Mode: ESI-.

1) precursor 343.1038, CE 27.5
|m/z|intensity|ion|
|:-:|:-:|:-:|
|123.009|999||
|138.032|536|C7H6O3-•|
|139.040|413|C7H7O3-|
|191.056|293|C7H11O6-|
|124.017|277|C6H4O3-•|
|169.014|186|C7H5O5-|
|125.025|107|C6H5O3-|
|59.014|66|C2H3O2-|
|95.014|60|C5H3O2-|
|181.051|51|C9H9O4-|
|107.014|46||
|85.030|45|C4H5O2-|
|343.104|31|precursor|
What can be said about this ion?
Ion C15H19O9-, likely [M-H]- of C15H20O9; structure open.
Candidates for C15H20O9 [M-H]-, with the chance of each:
- COc1cc(OC2OC(COC(C)=O)C(O)C(O)C2O)ccc1O (in silico) 8%
- COc1cc(O)ccc1OC1OC(COC(C)=O)C(O)C(O)C1O (in silico) 5%
- COc1cc(OC2OC(CO)C(O)C(O)C2OC(C)=O)ccc1O (in silico) 3%
- not listed 84%

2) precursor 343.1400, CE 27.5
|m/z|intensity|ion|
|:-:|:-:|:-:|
|59.014|999|C2H3O2-|
|89.025|50|C3H5O3-|
|71.014|47|C3H3O2-|
Which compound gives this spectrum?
Ion C16H23O8-, likely [M-H]- of C16H24O8; structure open.

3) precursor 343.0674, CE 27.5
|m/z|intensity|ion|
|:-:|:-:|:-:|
|169.014|999|C7H5O5-|
|125.025|462|C6H5O3-|
|173.046|228|C7H9O5-|
|191.056|226|C7H11O6-|
|343.067|192|precursor|
|93.035|121|C6H5O-|
|107.014|81||
|123.009|59||
|59.014|53|C2H3O2-|
|85.030|48|C4H5O2-|
|170.018|35||
|111.045|34||
|137.025|31||
Best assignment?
The ion is C14H15O10-.

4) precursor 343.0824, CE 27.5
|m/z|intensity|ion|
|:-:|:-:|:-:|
|343.082|999|precursor|
|259.025|341|C13H7O6-|
|190.027|323|C10H6O4-•|
|246.017|288||
|218.022|259|C11H6O5-•|
|219.030|252|C11H7O5-|
|191.035|234|C10H7O4-|
|274.012|203||
|182.046|190||
|229.014|181||
|325.071|135|C18H13O6-|
|247.024|121||
|189.020|106||
|315.087|106|C17H15O6-|
|245.009|97||
|243.031|91|C13H7O5-|
|202.027|90|C11H6O4-•|
|171.102|73||
Annotation?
The ion is C18H15O7-.

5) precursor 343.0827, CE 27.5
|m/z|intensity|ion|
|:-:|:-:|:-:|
|343.082|999|precursor|
|299.057|803|C16H11O6-|
|300.063|286||
|285.041|219|C15H9O6-|
|271.098|210|C16H15O4-|
|271.061|190|C15H11O5-|
|120.997|172||
|243.030|158|C13H7O5-|
|271.025|156||
|255.066|68|C15H11O4-|
|256.038|61||
|259.061|61|C14H11O5-|
|227.035|58|C13H7O4-|
|299.091|56||
|225.056|55|C14H9O3-|
|325.072|55|C18H13O6-|
|59.014|54|C2H3O2-|
|231.066|52|C13H11O4-|
Identity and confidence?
The ion is C18H15O7-.

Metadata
Source given for the study: Stachyurus yunnanensis
Mass spectrometer: Q Exactive
Data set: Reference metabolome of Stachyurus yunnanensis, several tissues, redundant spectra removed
